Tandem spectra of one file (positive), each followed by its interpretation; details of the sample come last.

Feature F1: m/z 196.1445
95.0604 (1000) (C5H7N2+)
112.0869 (584) (C5H10N3+ (loss of C5H8O))
196.1444 (415) (C10H18N3O+ (precursor))
178.1338 (142) (C10H16N3+ (loss of H2O))
57.0704 (41) (C4H9+)
85.0649 (31)
ID: Likely formula C10H17N3O ([M+H]+, ion C10H18N3O+). Elutes at 35 s.

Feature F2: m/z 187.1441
86.0965 (1000) (C5H12N+)
128.1069 (911) (C7H14NO+ (*CCCCCNC(C)=O))
145.1335 (806) (C7H17N2O+ (loss of C2H2O))
187.1442 (207) (C9H19N2O2+ (precursor))
114.0913 (196) (C6H12NO+ (*CCCCNC(C)=O))
170.1539 (186)
57.0703 (135)
72.0446 (115) (C3H6NO+)
131.1179 (114) (C6H15N2O+ (loss of C3H4O))
103.1229 (62) (C5H15N2+ (loss of C4H4O2))
72.0811 (48) (C4H10N+)
60.0448 (30) (C2H6NO+)
69.0701 (29) (C5H9+)
169.1335 (24) (C9H17N2O+ (loss of H2O))
ID: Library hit: N-(5-acetamidopentyl)acetamide; C9H18N2O2; [M+H]+; CC(=O)NCCCCCNC(C)=O. Elutes at 38 s.

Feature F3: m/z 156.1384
86.0966 (1000) (C5H12N+ (loss of C4H6O))
156.1384 (999) (C9H18NO+ (precursor))
69.0702 (334) (C5H9+ (loss of C4H9NO))
100.0757 (232) (C5H10NO+ (loss of C4H8))
110.0713 (196)
71.0495 (196) (C4H7O+ (loss of C5H11N))
88.0758 (175) (C4H10NO+ (loss of C5H8))
57.0704 (135) (C4H9+ (loss of C5H9NO))
85.0649 (79) (C5H9O+ (loss of C4H9N))
72.0811 (50) (C4H10N+ (loss of C5H8O))
133.0347 (30)
114.0913 (28)
118.0862 (23)
102.0914 (22)
ID: Composition C9H18NO+; not identified further. May be an in-source fragment. Elutes at 30 s.

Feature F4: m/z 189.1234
86.0966 (1000) (C5H12N+)
132.1019 (490) (C6H14NO2+ (loss of C2H3NO))
143.1179 (483) (C7H15N2O+ (loss of CH2O2))
84.0808 (80) (C5H10N+)
130.0863 (73) (C6H12NO2+ (loss of C2H5NO))
75.0556 (60) (C2H7N2O+)
128.1070 (39)
60.0813 (32)
189.1233 (23) (C8H17N2O3+ (precursor))
ID: Likely formula C8H16N2O3 ([M+H]+, ion C8H17N2O3+). Likely class: Carboxylic acids and derivatives. Elutes at 34 s.
Possible structures for C8H16N2O3 [M+H]+ (probability): Gly-Ile, CCC(C)C(NC(=O)CN)C(=O)O (0.15); Gly-Leu, CC(C)CC(NC(=O)CN)C(=O)O (0.12); other (0.73)

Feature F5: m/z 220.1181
90.0550 (1000) (C3H8NO2+)
202.1075 (325) (C9H16NO4+ (loss of H2O))
220.1180 (290) (C9H18NO5+ (precursor))
184.0969 (256) (C9H14NO3+ (loss of 2 H2O))
116.0343 (165) (C4H6NO3+ (*C(=O)NCCC(=O)O))
124.0756 (121) (C7H10NO+ (loss of C2H8O4))
72.0446 (110) (C3H6NO+)
103.0754 (86) (C5H11O2+ (*C(O)C(C)(C)CO))
85.0649 (76) (C5H9O+)
98.0237 (72) (C4H4NO2+)
142.0860 (69) (C7H12NO2+ (loss of C2H6O3))
59.0496 (46) (C3H7O+)
95.0493 (45) (C6H7O+)
69.0702 (40) (C5H9+)
86.0966 (38) (C5H12N+)
166.0861 (32) (C9H12NO2+ (loss of 3 H2O))
104.0708 (31)
70.0655 (29)
ID: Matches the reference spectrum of pantothenic acid. Formula C9H17NO5, ion [M+H]+, structure CC(C)(CO)C(O)C(=O)NCCC(=O)O. Elutes at 33 s.

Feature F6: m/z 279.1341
136.0757 (1000) (C8H10NO+ tyrosine immonium)
116.0706 (963) (C5H10NO2+ (*N1CCCC1C(=O)O))
70.0654 (211) (C4H8N+ pyrrolinium (proline/pyrrolidine immonium))
279.1340 (122) (C14H19N2O4+ (precursor))
119.0494 (57) (C8H7O+)
91.0542 (50) (C7H7+ benzyl/tropylium)
114.0550 (49) (C5H8NO2+ (*N1CCCC1C(=O)O))
147.0442 (32) (C9H7O2+)
262.1081 (30) (C14H16NO4+ (loss of NH3))
149.0232 (25)
86.0966 (24)
72.0812 (22)
ID: tyrosyl-proline, C14H18N2O4, [M+H]+, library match (level 2). SMILES NC(Cc1ccc(O)cc1)C(=O)N1CCCC1C(=O)O. Elutes at 33 s.

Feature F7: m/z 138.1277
138.1278 (1000) (C9H16N+ (precursor))
121.1012 (303) (C9H13+ (loss of NH3))
121.0649 (54)
93.0699 (43) (C7H9+ (loss of C2H7N))
96.0445 (34)
96.0808 (24) (C6H10N+ (loss of C3H6))
133.0346 (20)
121.0397 (19)
82.0652 (19) (C5H8N+ (loss of C4H8))
105.0699 (12)
79.0537 (10)
81.0700 (9)
69.0331 (8)
95.0601 (7)
58.0648 (7)
ID: Composition C9H16N+; not identified further. Elutes at 30 s.

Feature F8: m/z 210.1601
109.0760 (1000) (C6H9N2+)
210.1601 (510) (C11H20N3O+ (precursor))
126.1025 (399) (C6H12N3+ (loss of C5H8O))
192.1494 (97) (C11H18N3+ (loss of H2O))
57.0702 (26)
ID: Likely formula C11H19N3O ([M+H]+, ion C11H20N3O+). Elutes at 41 s.

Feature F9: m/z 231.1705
84.0809 (1000) (C5H10N+)
129.1022 (952) (C6H13N2O+)
130.0863 (510) (C6H12NO2+)
231.1703 (375) (C11H23N2O3+ (precursor))
147.1128 (366) (C6H15N2O2+ (loss of C5H8O))
57.0704 (134) (C4H9+)
85.0649 (128) (C5H9O+)
168.1383 (112) (C10H18NO+ (loss of CH5NO2))
214.1437 (58) (C11H20NO3+ (loss of NH3))
213.1597 (48) (C11H21N2O2+ (loss of H2O))
195.1489 (44) (C11H19N2O+ (loss of 2 H2O))
144.1021 (43) (C7H14NO2+ (loss of C4H9NO))
142.1227 (30)
101.1075 (24)
72.0811 (22)
102.0914 (21)
ID: Likely formula C11H22N2O3 ([M+H]+, ion C11H23N2O3+). Elutes at 32 s.
Possible structures for C11H22N2O3 [M+H]+ (probability): 6-amino-2-(3-methylbutanoylamino)hexanoic acid, CC(C)CC(=O)NC(CCCCN)C(=O)O (0.12); Lys-C5:0, CCCCC(=O)NC(CCCCN)C(=O)O (in silico) (0.12); 2-amino-6-(pentanoylamino)hexanoic acid, CCCCC(=O)NCCCCC(N)C(=O)O (in silico) (0.03); other (0.73)

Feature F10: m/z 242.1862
225.1597 (1000) (C12H21N2O2+ (loss of NH3))
129.1022 (780) (C6H13N2O+)
242.1862 (630) (C12H24N3O2+ (precursor))
126.0914 (491) (C7H12NO+)
84.0809 (229) (C5H10N+)
83.0606 (222) (C4H7N2+)
86.0965 (186) (C5H12N+)
72.0809 (140) (C4H10N+)
180.1386 (60) (C11H18NO+ (loss of CH6N2O))
196.1449 (57) (C10H18N3O+ (loss of C2H6O))
70.0654 (55) (C4H8N+)
155.1183 (51) (C8H15N2O+ (loss of C4H9NO))
112.0368 (48)
110.0714 (47) (C5H8N3+)
171.1133 (46) (C8H15N2O2+ (loss of C4H9N))
183.1502 (45) (C10H19N2O+ (loss of C2H5NO))
197.1659 (40)
111.0916 (40)
ID: Likely formula C12H23N3O2 ([M+H]+, ion C12H24N3O2+). Elutes at 35 s.

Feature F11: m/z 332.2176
86.0965 (1000) (C5H12N+)
72.0811 (465) (C4H10N+)
185.1646 (461) (C10H21N2O+)
213.1597 (220) (C11H21N2O2+)
199.1794 (96)
84.0810 (83) (C5H10N+)
188.0222 (58)
88.0375 (57)
253.9233 (57)
289.7914 (56)
104.0280 (55)
ID: Likely formula C15H29N3O5 ([M+H]+, ion C15H30N3O5+). Elutes at 40 s.
Possible structures for C15H29N3O5 [M+H]+ (probability): Leu-Val-Thr, CC(C)CC(N)C(=O)NC(C(=O)NC(C(=O)O)C(C)O)C(C)C (0.09); Ile-Val-Thr, CCC(C)C(N)C(=O)NC(C(=O)NC(C(=O)O)C(C)O)C(C)C (0.03); other (0.88)

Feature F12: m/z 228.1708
129.1022 (1000) (C6H13N2O+ (loss of C5H9NO))
84.0808 (295) (C5H10N+)
228.1708 (183) (C11H22N3O2+ (precursor))
86.0965 (174) (C5H12N+)
72.0811 (143) (C4H10N+)
116.0705 (141) (C5H10NO2+)
70.0655 (74) (C4H8N+)
183.1504 (38)
201.1406 (36)
224.0457 (33)
101.1073 (33)
126.0911 (32)
ID: Composition C11H22N3O2+; not identified further. Likely class: Carboxylic acids and derivatives. Elutes at 40 s.

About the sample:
Source given for the study: environmental samples
MS platform: Q Exactive
This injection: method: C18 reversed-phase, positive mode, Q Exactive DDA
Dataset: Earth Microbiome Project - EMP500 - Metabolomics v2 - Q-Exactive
